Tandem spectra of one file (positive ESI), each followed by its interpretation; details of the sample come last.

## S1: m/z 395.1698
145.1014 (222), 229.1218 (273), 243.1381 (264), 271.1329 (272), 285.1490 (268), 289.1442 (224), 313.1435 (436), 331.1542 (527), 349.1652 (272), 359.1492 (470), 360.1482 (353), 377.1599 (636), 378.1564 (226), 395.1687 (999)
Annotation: The ion is C20H27O8+. Estimated probability 1.00. RT 323 s.
Assigned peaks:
- m/z 395.1687 C20H27O8+ precursor
- m/z 377.1599 C20H25O7+ (H2O lost)
- m/z 359.1492 C20H23O6+ (2 H2O lost)
- m/z 349.1652 C19H25O6+ (CH2O2 lost)
- m/z 331.1542 C19H23O5+ (CH2O2 + H2O lost)
- m/z 313.1435 C19H21O4+ (CH6O4 lost)
- m/z 289.1442 C17H21O4+
- m/z 285.1490 C18H21O3+
- m/z 271.1329 C17H19O3+
- m/z 243.1381 C16H19O2+
- m/z 229.1218 C15H17O2+
- m/z 145.1014 C11H13+

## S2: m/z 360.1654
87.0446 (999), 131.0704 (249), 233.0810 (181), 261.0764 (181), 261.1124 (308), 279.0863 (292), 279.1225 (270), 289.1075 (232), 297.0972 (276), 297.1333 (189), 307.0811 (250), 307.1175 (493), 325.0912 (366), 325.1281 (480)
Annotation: Likely formula C16H22O8 ([M+NH4]+, ion C16H26NO8+). Estimated probability 0.98. RT 185 s.
Assigned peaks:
- m/z 325.1281 C16H21O7+ (H2O + NH3 lost)
- m/z 307.1175 C16H19O6+ (2 H2O + NH3 lost)
- m/z 297.1333 C15H21O6+ (CH5NO2 lost)
- m/z 297.0972 C14H17O7+ (C2H9NO lost)
- m/z 289.1075 C16H17O5+ (H9NO3 lost)
- m/z 279.1225 C15H19O5+ (CH7NO3 lost)
- m/z 279.0863 C14H15O6+ (C2H11NO2 lost)
- m/z 261.1124 C15H17O4+ (CH9NO4 lost)
- m/z 261.0764 C14H13O5+ (C2H13NO3 lost)
- m/z 233.0810 C13H13O4+
- m/z 131.0704 C6H11O3+
- m/z 87.0446 C4H7O2+

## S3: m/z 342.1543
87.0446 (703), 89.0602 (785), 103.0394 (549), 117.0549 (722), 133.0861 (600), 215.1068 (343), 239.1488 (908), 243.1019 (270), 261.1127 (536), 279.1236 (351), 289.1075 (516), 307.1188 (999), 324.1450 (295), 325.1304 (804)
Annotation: The ion is C16H24NO7+. Estimated probability 1.00. RT 219 s.
Assigned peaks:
- m/z 324.1450 C16H22NO6+ (H2O lost)
- m/z 307.1188 C16H19O6+ (H2O + NH3 lost)
- m/z 289.1075 C16H17O5+ (2 H2O + NH3 lost)
- m/z 279.1236 C15H19O5+ (CH5NO2 lost)
- m/z 261.1127 C15H17O4+ (CH7NO3 lost)
- m/z 243.1019 C15H15O3+ (CH9NO4 lost)
- m/z 215.1068 C14H15O2+
- m/z 133.0861 C6H13O3+
- m/z 117.0549 C5H9O3+
- m/z 103.0394 C4H7O3+
- m/z 89.0602 C4H9O2+
- m/z 87.0446 C4H7O2+

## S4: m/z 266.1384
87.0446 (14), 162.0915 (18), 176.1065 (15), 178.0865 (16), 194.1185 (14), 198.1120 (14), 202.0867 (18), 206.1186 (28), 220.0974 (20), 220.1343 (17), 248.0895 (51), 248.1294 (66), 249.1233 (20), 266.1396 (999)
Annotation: The ion is C14H20NO4+. Estimated probability 0.99. RT 58 s.
Assigned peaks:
- m/z 266.1396 C14H20NO4+ precursor
- m/z 248.1294 C14H18NO3+ (H2O lost)
- m/z 220.1343 C13H18NO2+ (CH2O2 lost)
- m/z 220.0974 C12H14NO3+ (C2H6O lost)
- m/z 206.1186 C12H16NO2+ (C2H4O2 lost)
- m/z 202.0867 C12H12NO2+ (C2H8O2 lost)
- m/z 198.1120 C10H16NO3+ (C4H4O lost)
- m/z 194.1185 C11H16NO2+ (C3H4O2 lost)
- m/z 178.0865 C10H12NO2+ (C4H8O2 lost)
- m/z 176.1065 C11H14NO+ (C3H6O3 lost)
- m/z 162.0915 C10H12NO+
- m/z 87.0446 C4H7O2+

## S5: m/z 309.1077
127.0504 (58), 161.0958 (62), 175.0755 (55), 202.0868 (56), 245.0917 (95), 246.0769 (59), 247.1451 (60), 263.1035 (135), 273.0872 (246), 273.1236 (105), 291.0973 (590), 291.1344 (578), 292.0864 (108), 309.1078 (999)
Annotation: The ion is C14H17N2O6+. Estimated probability 1.00. RT 90 s.
Assigned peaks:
- m/z 309.1078 C14H17N2O6+ precursor
- m/z 291.0973 C14H15N2O5+ (H2O lost)
- m/z 273.0872 C14H13N2O4+ (2 H2O lost)
- m/z 263.1035 C13H15N2O4+ (CH2O2 lost)
- m/z 246.0769 C13H12NO4+ (CH5NO2 lost)
- m/z 245.0917 C13H13N2O3+ (CH2O2 + H2O lost)
- m/z 202.0868 C12H12NO2+
- m/z 175.0755 C11H11O2+
- m/z 161.0958 C11H13O+
- m/z 127.0504 C5H7N2O2+

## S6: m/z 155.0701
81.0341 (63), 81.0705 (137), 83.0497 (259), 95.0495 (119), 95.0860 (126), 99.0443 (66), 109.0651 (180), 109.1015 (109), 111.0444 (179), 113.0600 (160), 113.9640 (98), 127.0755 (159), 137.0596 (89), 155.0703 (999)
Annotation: The ion is C8H11O3+. Possibly formed in the source. Estimated probability 1.00. RT 277 s.
Assigned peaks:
- m/z 155.0703 C8H11O3+ precursor
- m/z 137.0596 C8H9O2+ (H2O lost)
- m/z 127.0755 C7H11O2+ (CO lost)
- m/z 113.0600 C6H9O2+ (C2H2O lost)
- m/z 111.0444 C6H7O2+ (C2H4O lost)
- m/z 109.0651 C7H9O+ (CH2O2 lost)
- m/z 99.0443 C5H7O2+ (C3H4O lost)
- m/z 95.0495 C6H7O+ (C2H4O2 lost)
- m/z 83.0497 C5H7O+ (C3H4O2 lost)
- m/z 81.0705 C6H9+ (C2H2O3 lost)
- m/z 81.0341 C5H5O+ (C3H6O2 lost)

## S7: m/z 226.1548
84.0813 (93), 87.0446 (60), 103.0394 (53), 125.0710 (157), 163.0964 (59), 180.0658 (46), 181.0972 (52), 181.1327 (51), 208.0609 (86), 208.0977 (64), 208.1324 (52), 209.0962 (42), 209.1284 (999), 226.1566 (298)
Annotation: The ion is C11H20N3O2+. Estimated probability 0.91. RT 56 s.
Assigned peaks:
- m/z 226.1566 C11H20N3O2+ precursor
- m/z 209.1284 C11H17N2O2+ (NH3 lost)
- m/z 181.0972 C9H13N2O2+ (C2H7N lost)
- m/z 125.0710 C6H9N2O+
- m/z 87.0446 C4H7O2+
- m/z 84.0813 C5H10N+

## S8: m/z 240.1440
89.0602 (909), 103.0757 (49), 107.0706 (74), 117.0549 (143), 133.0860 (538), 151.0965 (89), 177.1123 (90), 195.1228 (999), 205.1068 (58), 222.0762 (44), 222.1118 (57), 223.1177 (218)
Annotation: The ion is C9H22NO6+. Class: Carboxylic acids and derivatives. Estimated probability 1.00. RT 162 s.
Assigned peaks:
- m/z 223.1177 C9H19O6+ (NH3 lost)
- m/z 205.1068 C9H17O5+ (H2O + NH3 lost)
- m/z 195.1228 C8H19O5+ (CH3NO lost)
- m/z 177.1123 C8H17O4+ (CH5NO2 lost)
- m/z 151.0965 C6H15O4+ (C3H7NO2 lost)
- m/z 133.0860 C6H13O3+
- m/z 117.0549 C5H9O3+
- m/z 107.0706 C4H11O3+
- m/z 103.0757 C5H11O2+
- m/z 89.0602 C4H9O2+

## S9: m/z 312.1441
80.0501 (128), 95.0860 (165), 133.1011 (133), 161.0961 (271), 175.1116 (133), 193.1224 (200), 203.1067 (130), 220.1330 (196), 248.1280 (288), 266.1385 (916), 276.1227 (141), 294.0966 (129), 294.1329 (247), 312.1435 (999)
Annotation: C15H21NO6, [M+H]+: 3-Pyrrolidineacetic acid, 2-carboxy-4-[(1Z,3E,5R)-5-carboxy-1-methyl-1,3-hexadien-1-yl]-, (2S,3S,4S)- or an isomer (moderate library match). CC(=CC=CC(C)C(=O)O)C1CNC(C(=O)O)C1CC(=O)O. RT 202 s.
Assigned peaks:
- m/z 312.1435 C15H22NO6+ precursor
- m/z 276.1227 C15H18NO4+ (2 H2O lost)
- m/z 266.1385 C14H20NO4+ (CH2O2 lost)
- m/z 248.1280 C14H18NO3+ (CH2O2 + H2O lost)
- m/z 220.1330 C13H18NO2+ (C2H4O4 lost)
- m/z 203.1067 C13H15O2+
- m/z 193.1224 C12H17O2+
- m/z 175.1116 C12H15O+
- m/z 161.0961 C11H13O+
- m/z 133.1011 C10H13+
- m/z 95.0860 C7H11+
- m/z 80.0501 C5H6N+

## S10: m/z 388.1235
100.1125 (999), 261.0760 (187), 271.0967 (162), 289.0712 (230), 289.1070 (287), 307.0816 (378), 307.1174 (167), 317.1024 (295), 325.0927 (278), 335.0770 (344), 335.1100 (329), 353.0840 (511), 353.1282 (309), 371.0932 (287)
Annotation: The ion is C16H22NO10+. Estimated probability 0.99. RT 76 s.
Assigned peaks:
- m/z 335.0770 C16H15O8+ (2 H2O + NH3 lost)
- m/z 325.0927 C15H17O8+ (CH5NO2 lost)
- m/z 307.0816 C15H15O7+ (CH7NO3 lost)
- m/z 289.0712 C15H13O6+ (CH9NO4 lost)
- m/z 261.0760 C14H13O5+

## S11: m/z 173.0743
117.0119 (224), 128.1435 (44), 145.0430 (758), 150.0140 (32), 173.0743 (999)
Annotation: Likely formula C7H12N2OS ([M+H]+, ion C7H13N2OS+). Estimated probability 0.93. RT 120 s.
Assigned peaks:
- m/z 173.0743 C7H13N2OS+ precursor
- m/z 145.0430 C5H9N2OS+ (C2H4 lost)
- m/z 117.0119 C3H5N2OS+ (C4H8 lost)

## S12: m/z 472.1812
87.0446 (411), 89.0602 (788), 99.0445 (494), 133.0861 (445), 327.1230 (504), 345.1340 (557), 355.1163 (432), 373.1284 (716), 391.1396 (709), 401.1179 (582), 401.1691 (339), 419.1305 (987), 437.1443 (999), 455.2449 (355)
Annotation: The ion is C21H30NO11+. Estimated probability 0.99. RT 226 s.
Assigned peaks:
- m/z 437.1443 C21H25O10+ (H2O + NH3 lost)
- m/z 401.1691 C18H27NO9+•
- m/z 391.1396 C20H23O8+ (CH7NO3 lost)
- m/z 373.1284 C20H21O7+ (CH9NO4 lost)
- m/z 345.1340 C19H21O6+
- m/z 327.1230 C19H19O5+
- m/z 133.0861 C6H13O3+
- m/z 99.0445 C5H7O2+
- m/z 89.0602 C4H9O2+
- m/z 87.0446 C4H7O2+

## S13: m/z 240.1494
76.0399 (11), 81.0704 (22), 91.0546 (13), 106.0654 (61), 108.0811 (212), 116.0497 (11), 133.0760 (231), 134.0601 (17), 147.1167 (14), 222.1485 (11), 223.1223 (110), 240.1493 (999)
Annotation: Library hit: Ditolylguanidine; C15H17N3; [M+H]+; Cc1ccccc1NC(=N)Nc1ccccc1C. RT 304 s.
Assigned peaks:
- m/z 240.1493 C15H18N3+ precursor
- m/z 223.1223 C15H15N2+ (NH3 lost)
- m/z 133.0760 C8H9N2+ (piece *C(=N)Nc1ccccc1C)
- m/z 116.0497 C8H6N+
- m/z 108.0811 C7H10N+ (piece *Nc1ccccc1C)
- m/z 106.0654 C7H8N+ (piece *Nc1ccccc1C)
- m/z 91.0546 C7H7+ (piece *c1ccccc1C)

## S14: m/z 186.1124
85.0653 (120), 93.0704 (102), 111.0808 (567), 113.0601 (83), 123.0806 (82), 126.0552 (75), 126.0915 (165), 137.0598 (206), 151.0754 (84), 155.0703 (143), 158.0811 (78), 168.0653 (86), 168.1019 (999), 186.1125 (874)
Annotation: The ion is C9H16NO3+. Estimated probability 1.00. RT 142 s.
Assigned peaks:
- m/z 186.1125 C9H16NO3+ precursor
- m/z 168.1019 C9H14NO2+ (H2O lost)
- m/z 158.0811 C7H12NO3+ (C2H4 lost)
- m/z 155.0703 C8H11O3+ (CH5N lost)
- m/z 151.0754 C9H11O2+ (H2O + NH3 lost)
- m/z 137.0598 C8H9O2+ (CH7NO lost)
- m/z 126.0915 C7H12NO+ (C2H4O2 lost)
- m/z 126.0552 C6H8NO2+ (C3H8O lost)
- m/z 123.0806 C8H11O+ (CH5NO2 lost)
- m/z 113.0601 C6H9O2+ (C3H7NO lost)
- m/z 111.0808 C7H11O+ (C2H5NO2 lost)
- m/z 93.0704 C7H9+ (C2H7NO3 lost)
- m/z 85.0653 C5H9O+

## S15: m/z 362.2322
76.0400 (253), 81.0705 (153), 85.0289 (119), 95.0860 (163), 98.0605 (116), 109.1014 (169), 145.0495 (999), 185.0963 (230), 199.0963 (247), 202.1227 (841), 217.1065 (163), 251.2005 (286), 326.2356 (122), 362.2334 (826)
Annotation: The ion is C21H32NO4+. Estimated probability 0.97. RT 370 s.
Assigned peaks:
- m/z 362.2334 C21H32NO4+ precursor
- m/z 251.2005 C16H27O2+
- m/z 202.1227 C13H16NO+
- m/z 199.0963 C10H15O4+
- m/z 185.0963 C13H13O+
- m/z 145.0495 C6H9O4+
- m/z 109.1014 C8H13+
- m/z 98.0605 C5H8NO+
- m/z 95.0860 C7H11+
- m/z 85.0289 C4H5O2+
- m/z 81.0705 C6H9+
- m/z 76.0400 C2H6NO2+

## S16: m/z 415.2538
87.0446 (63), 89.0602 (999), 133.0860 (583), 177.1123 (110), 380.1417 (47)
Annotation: Level 3: C18H38O10 | [M+H]+ | Nonaethylene glycol or isomer | OCCOCCOCCOCCOCCOCCOCCOCCOCCO. RT 231 s.
Assigned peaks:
- m/z 177.1123 C8H17O4+
- m/z 133.0860 C6H13O3+
- m/z 89.0602 C4H9O2+
- m/z 87.0446 C4H7O2+

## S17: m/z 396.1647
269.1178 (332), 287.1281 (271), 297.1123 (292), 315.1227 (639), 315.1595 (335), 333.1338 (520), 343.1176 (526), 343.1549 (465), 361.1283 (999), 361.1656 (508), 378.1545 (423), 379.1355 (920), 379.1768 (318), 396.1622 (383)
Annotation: The ion is C19H26NO8+. Estimated probability 0.98. RT 262 s.
Assigned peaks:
- m/z 396.1622 C19H26NO8+ precursor
- m/z 378.1545 C19H24NO7+ (H2O lost)
- m/z 361.1283 C19H21O7+ (H2O + NH3 lost)
- m/z 343.1176 C19H19O6+ (2 H2O + NH3 lost)
- m/z 333.1338 C18H21O6+ (CH5NO2 lost)
- m/z 315.1227 C18H19O5+ (CH7NO3 lost)
- m/z 297.1123 C18H17O4+ (CH9NO4 lost)
- m/z 287.1281 C17H19O4+
- m/z 269.1178 C17H17O3+

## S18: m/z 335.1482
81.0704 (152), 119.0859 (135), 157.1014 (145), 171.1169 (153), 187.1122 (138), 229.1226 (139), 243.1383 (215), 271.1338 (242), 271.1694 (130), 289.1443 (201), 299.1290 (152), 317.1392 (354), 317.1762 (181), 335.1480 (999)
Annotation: The ion is C18H23O6+. Estimated probability 1.00. RT 333 s.
Assigned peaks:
- m/z 335.1480 C18H23O6+ precursor
- m/z 317.1392 C18H21O5+ (H2O lost)
- m/z 299.1290 C18H19O4+ (2 H2O lost)
- m/z 289.1443 C17H21O4+ (CH2O2 lost)
- m/z 271.1338 C17H19O3+ (CH2O2 + H2O lost)
- m/z 243.1383 C16H19O2+ (C2H4O4 lost)
- m/z 229.1226 C15H17O2+
- m/z 187.1122 C13H15O+
- m/z 171.1169 C13H15+
- m/z 157.1014 C12H13+
- m/z 119.0859 C9H11+
- m/z 81.0704 C6H9+

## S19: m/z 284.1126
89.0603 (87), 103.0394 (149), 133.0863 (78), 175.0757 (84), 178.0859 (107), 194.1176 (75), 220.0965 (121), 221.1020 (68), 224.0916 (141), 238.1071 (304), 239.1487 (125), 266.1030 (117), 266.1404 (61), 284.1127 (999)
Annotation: Likely formula C13H17NO6 ([M+H]+, ion C13H18NO6+). Estimated probability 0.92. RT 91 s.
Assigned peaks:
- m/z 284.1127 C13H18NO6+ precursor
- m/z 266.1030 C13H16NO5+ (H2O lost)
- m/z 238.1071 C12H16NO4+ (CH2O2 lost)
- m/z 224.0916 C11H14NO4+ (C2H4O2 lost)
- m/z 220.0965 C12H14NO3+ (CH2O2 + H2O lost)
- m/z 194.1176 C11H16NO2+ (C2H2O4 lost)
- m/z 178.0859 C10H12NO2+
- m/z 175.0757 C11H11O2+
- m/z 133.0863 C6H13O3+
- m/z 103.0394 C4H7O3+
- m/z 89.0603 C4H9O2+

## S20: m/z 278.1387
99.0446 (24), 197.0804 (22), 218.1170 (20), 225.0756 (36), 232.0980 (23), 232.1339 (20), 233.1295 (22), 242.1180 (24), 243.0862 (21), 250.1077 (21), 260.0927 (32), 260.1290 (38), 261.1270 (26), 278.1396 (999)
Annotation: The ion is C15H20NO4+. Estimated probability 1.00. RT 84 s.
Assigned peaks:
- m/z 278.1396 C15H20NO4+ precursor
- m/z 260.1290 C15H18NO3+ (H2O lost)
- m/z 250.1077 C13H16NO4+ (C2H4 lost)
- m/z 242.1180 C15H16NO2+ (2 H2O lost)
- m/z 232.1339 C14H18NO2+ (CH2O2 lost)
- m/z 232.0980 C13H14NO3+ (C2H6O lost)
- m/z 218.1170 C13H16NO2+ (C2H4O2 lost)
- m/z 197.0804 C10H13O4+ (C5H7N lost)
- m/z 99.0446 C5H7O2+

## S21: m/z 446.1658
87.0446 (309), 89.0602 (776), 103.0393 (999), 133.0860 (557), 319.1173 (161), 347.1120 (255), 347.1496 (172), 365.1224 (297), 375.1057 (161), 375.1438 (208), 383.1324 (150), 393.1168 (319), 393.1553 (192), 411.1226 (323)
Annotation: Likely formula C19H24O11 ([M+NH4]+, ion C19H28NO11+). Estimated probability 0.91. RT 220 s.
Assigned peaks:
- m/z 365.1224 C18H21O8+ (CH7NO3 lost)
- m/z 347.1120 C18H19O7+ (CH9NO4 lost)
- m/z 319.1173 C17H19O6+
- m/z 133.0860 C6H13O3+
- m/z 103.0393 C4H7O3+
- m/z 89.0602 C4H9O2+
- m/z 87.0446 C4H7O2+

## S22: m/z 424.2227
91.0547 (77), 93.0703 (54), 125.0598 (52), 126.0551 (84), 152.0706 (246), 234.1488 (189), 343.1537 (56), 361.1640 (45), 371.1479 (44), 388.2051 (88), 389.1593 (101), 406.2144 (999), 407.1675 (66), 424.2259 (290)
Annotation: Formula only (level 4): C24H29N3O4, [M+H]+. RT 369 s.
Assigned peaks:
- m/z 424.2259 C24H30N3O4+ precursor
- m/z 406.2144 C24H28N3O3+ (H2O lost)
- m/z 234.1488 C14H20NO2+
- m/z 152.0706 C8H10NO2+
- m/z 126.0551 C6H8NO2+
- m/z 125.0598 C7H9O2+
- m/z 93.0703 C7H9+
- m/z 91.0547 C7H7+

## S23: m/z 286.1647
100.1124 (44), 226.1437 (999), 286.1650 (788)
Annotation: The ion is C14H24NO5+. Estimated probability 0.99. RT 58 s.
Assigned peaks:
- m/z 286.1650 C14H24NO5+ precursor
- m/z 226.1437 C12H20NO3+ (C2H4O2 lost)
- m/z 100.1124 C6H14N+

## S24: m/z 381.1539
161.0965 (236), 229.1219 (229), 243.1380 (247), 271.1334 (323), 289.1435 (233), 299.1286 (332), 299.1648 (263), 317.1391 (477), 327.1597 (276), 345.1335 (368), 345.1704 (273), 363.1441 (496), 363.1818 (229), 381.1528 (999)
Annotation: The ion is C19H25O8+. Estimated probability 1.00. RT 308 s.
Assigned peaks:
- m/z 381.1528 C19H25O8+ precursor
- m/z 363.1441 C19H23O7+ (H2O lost)
- m/z 345.1335 C19H21O6+ (2 H2O lost)
- m/z 317.1391 C18H21O5+ (CH2O2 + H2O lost)
- m/z 299.1286 C18H19O4+ (CH6O4 lost)
- m/z 289.1435 C17H21O4+ (C2H4O4 lost)
- m/z 271.1334 C17H19O3+
- m/z 243.1380 C16H19O2+
- m/z 229.1219 C15H17O2+
- m/z 161.0965 C11H13O+

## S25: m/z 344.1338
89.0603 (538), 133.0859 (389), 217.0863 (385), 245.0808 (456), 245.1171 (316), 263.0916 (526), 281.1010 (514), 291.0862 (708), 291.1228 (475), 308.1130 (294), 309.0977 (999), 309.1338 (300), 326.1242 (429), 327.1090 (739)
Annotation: The ion is C15H22NO8+. Estimated probability 1.00. RT 135 s.
Assigned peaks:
- m/z 326.1242 C15H20NO7+ (H2O lost)
- m/z 309.0977 C15H17O7+ (H2O + NH3 lost)
- m/z 308.1130 C15H18NO6+ (2 H2O lost)
- m/z 291.0862 C15H15O6+ (2 H2O + NH3 lost)
- m/z 263.0916 C14H15O5+ (CH7NO3 lost)
- m/z 245.0808 C14H13O4+ (CH9NO4 lost)
- m/z 217.0863 C13H13O3+
- m/z 133.0859 C6H13O3+
- m/z 89.0603 C4H9O2+

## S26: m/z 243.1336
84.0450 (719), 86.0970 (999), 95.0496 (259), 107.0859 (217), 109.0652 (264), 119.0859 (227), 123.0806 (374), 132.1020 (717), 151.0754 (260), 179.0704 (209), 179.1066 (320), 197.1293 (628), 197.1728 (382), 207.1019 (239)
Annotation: Tentative composition C11H19N2O4+. Class: Carboxylic acids and derivatives. Estimated probability 0.84. RT 224 s.
Assigned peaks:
- m/z 197.1293 C10H17N2O2+ (CH2O2 lost)
- m/z 179.0704 C10H11O3+ (CH8N2O lost)
- m/z 151.0754 C9H11O2+ (C2H8N2O2 lost)
- m/z 132.1020 C6H14NO2+
- m/z 123.0806 C8H11O+
- m/z 119.0859 C9H11+
- m/z 109.0652 C7H9O+
- m/z 107.0859 C8H11+
- m/z 95.0496 C6H7O+
- m/z 86.0970 C5H12N+
- m/z 84.0450 C4H6NO+
Chance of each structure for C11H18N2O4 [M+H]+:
- Pyroglutamylleucine, CC(C)CC(NC(=O)C1CCC(=O)N1)C(=O)O 0.11
- PyroglutamylIsoleucine, CCC(C)C(NC(=O)C1CCC(=O)N1)C(=O)O 0.05
- not listed 0.84

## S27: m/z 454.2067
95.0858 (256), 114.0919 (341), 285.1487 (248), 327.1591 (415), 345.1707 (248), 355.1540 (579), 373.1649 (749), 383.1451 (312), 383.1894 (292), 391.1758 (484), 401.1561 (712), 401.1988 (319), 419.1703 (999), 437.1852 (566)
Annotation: The ion is C22H32NO9+. Estimated probability 1.00. RT 340 s.
Assigned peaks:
- m/z 419.1703 C22H27O8+ (H2O + NH3 lost)
- m/z 391.1758 C21H27O7+ (CH5NO2 lost)
- m/z 373.1649 C21H25O6+ (CH7NO3 lost)
- m/z 355.1540 C21H23O5+ (CH9NO4 lost)
- m/z 345.1707 C20H25O5+
- m/z 327.1591 C20H23O4+
- m/z 285.1487 C18H21O3+
- m/z 95.0858 C7H11+

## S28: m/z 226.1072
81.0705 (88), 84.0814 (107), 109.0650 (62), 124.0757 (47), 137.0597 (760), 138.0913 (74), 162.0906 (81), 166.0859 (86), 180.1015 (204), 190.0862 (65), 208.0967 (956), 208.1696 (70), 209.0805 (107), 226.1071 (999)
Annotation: Likely formula C11H15NO4 ([M+H]+, ion C11H16NO4+). Estimated probability 0.89. RT 189 s.
Assigned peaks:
- m/z 226.1071 C11H16NO4+ precursor
- m/z 209.0805 C11H13O4+ (NH3 lost)
- m/z 208.0967 C11H14NO3+ (H2O lost)
- m/z 190.0862 C11H12NO2+ (2 H2O lost)
- m/z 180.1015 C10H14NO2+ (CH2O2 lost)
- m/z 166.0859 C9H12NO2+ (C2H4O2 lost)
- m/z 162.0906 C10H12NO+ (CH2O2 + H2O lost)
- m/z 138.0913 C8H12NO+ (C3H4O3 lost)
- m/z 137.0597 C8H9O2+ (C3H7NO2 lost)
- m/z 124.0757 C7H10NO+
- m/z 109.0650 C7H9O+
- m/z 84.0814 C5H10N+
- m/z 81.0705 C6H9+

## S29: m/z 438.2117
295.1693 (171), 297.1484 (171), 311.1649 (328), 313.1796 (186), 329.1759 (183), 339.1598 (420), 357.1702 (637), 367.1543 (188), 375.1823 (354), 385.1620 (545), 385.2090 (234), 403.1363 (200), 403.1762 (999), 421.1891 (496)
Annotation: The ion is C22H32NO8+. Estimated probability 1.00. RT 365 s.
Assigned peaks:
- m/z 403.1762 C22H27O7+ (H2O + NH3 lost)
- m/z 385.2090 C19H31NO7+•
- m/z 367.1543 C22H23O5+ (H9NO3 lost)
- m/z 357.1702 C21H25O5+ (CH7NO3 lost)
- m/z 339.1598 C21H23O4+ (CH9NO4 lost)
- m/z 329.1759 C20H25O4+
- m/z 313.1796 C20H25O3+
- m/z 311.1649 C20H23O3+
- m/z 297.1484 C19H21O3+
- m/z 295.1693 C20H23O2+

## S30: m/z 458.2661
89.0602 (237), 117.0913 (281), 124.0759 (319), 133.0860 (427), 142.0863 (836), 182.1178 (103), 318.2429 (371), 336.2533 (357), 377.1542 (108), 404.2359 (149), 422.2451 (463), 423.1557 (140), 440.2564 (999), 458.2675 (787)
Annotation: Best formula C23H40NO6P as [M+H]+; not identified further. RT 362 s.
Assigned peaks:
- m/z 458.2675 C23H41NO6P+ precursor
- m/z 440.2564 C23H39NO5P+ (H2O lost)
- m/z 422.2451 C23H37NO4P+ (2 H2O lost)
- m/z 404.2359 C23H35NO3P+ (3 H2O lost)
- m/z 336.2533 C20H34NO3+
- m/z 318.2429 C20H32NO2+
- m/z 182.1178 C10H16NO2+
- m/z 142.0863 C7H12NO2+
- m/z 124.0759 C7H10NO+
- m/z 117.0913 C6H13O2+

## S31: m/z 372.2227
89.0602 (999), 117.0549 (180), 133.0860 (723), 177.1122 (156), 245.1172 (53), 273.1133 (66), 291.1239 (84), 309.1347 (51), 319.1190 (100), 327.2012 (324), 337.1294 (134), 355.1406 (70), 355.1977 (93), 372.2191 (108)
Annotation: Likely formula C15H30O9 ([M+NH4]+, ion C15H34NO9+). Estimated probability 0.94. RT 239 s.
Assigned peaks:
- m/z 372.2191 C15H34NO9+ precursor
- m/z 355.1977 C15H31O9+ (NH3 lost)
- m/z 327.2012 C14H31O8+ (CH3NO lost)
- m/z 177.1122 C8H17O4+
- m/z 133.0860 C6H13O3+
- m/z 117.0549 C5H9O3+
- m/z 89.0602 C4H9O2+
Chance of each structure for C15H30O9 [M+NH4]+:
- O=C(O)CCOCCOCCOCCOCCOCCOCCO 0.11
- O=COCCOCCOCCOCCOCCOCCOCCO (in silico) 0.10
- not listed 0.79

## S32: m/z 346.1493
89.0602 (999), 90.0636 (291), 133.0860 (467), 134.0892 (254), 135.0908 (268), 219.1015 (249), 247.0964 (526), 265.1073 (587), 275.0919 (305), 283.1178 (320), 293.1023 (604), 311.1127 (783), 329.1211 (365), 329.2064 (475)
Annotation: Likely formula C15H20O8 ([M+NH4]+, ion C15H24NO8+). Estimated probability 1.00. RT 188 s.
Assigned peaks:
- m/z 311.1127 C15H19O7+ (H2O + NH3 lost)
- m/z 293.1023 C15H17O6+ (2 H2O + NH3 lost)
- m/z 283.1178 C14H19O6+ (CH5NO2 lost)
- m/z 275.0919 C15H15O5+ (H9NO3 lost)
- m/z 265.1073 C14H17O5+ (CH7NO3 lost)
- m/z 247.0964 C14H15O4+ (CH9NO4 lost)
- m/z 219.1015 C13H15O3+
- m/z 133.0860 C6H13O3+
- m/z 89.0602 C4H9O2+

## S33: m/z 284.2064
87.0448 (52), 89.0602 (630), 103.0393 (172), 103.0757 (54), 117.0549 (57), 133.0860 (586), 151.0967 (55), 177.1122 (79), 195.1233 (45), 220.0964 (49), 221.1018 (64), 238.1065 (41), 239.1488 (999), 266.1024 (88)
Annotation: Likely formula C12H26O6 ([M+NH4]+, ion C12H30NO6+). Estimated probability 0.91. RT 141 s.
Assigned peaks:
- m/z 239.1488 C10H23O6+ (C2H7N lost)
- m/z 195.1233 C8H19O5+ (C4H11NO lost)
- m/z 151.0967 C6H15O4+
- m/z 133.0860 C6H13O3+
- m/z 117.0549 C5H9O3+
- m/z 103.0757 C5H11O2+
- m/z 103.0393 C4H7O3+
- m/z 89.0602 C4H9O2+
- m/z 87.0448 C4H7O2+
Chance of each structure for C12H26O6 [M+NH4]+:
- 3,6,9,12,15-Pentaoxaheptadecan-1-ol, CCOCCOCCOCCOCCOCCO 0.41
- not listed 0.59

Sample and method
Source given for the study: environmental samples
MS platform: Q Exactive
Preparation in this study: Seawater (400 mL) solid phase extraction on PPL cartridges, eluted with 100% methanol; reverse phase C18 LC-MS/MS on Q Exactive.
Study design: Dissolved organic matter was collected from seawater at reef and nearshore sites around Aruba to profile its chemistry by untargeted mass spectrometry. Reef and nearshore site types are compared, with extraction and analysis blanks included.
Method: C18 reverse phase, Q Exactive
Material: seawater dissolved organic matter
Depth (m): 10
Setting: reef
Extract: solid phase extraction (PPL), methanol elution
Title: DOM samples from Aruba 2019
MassIVE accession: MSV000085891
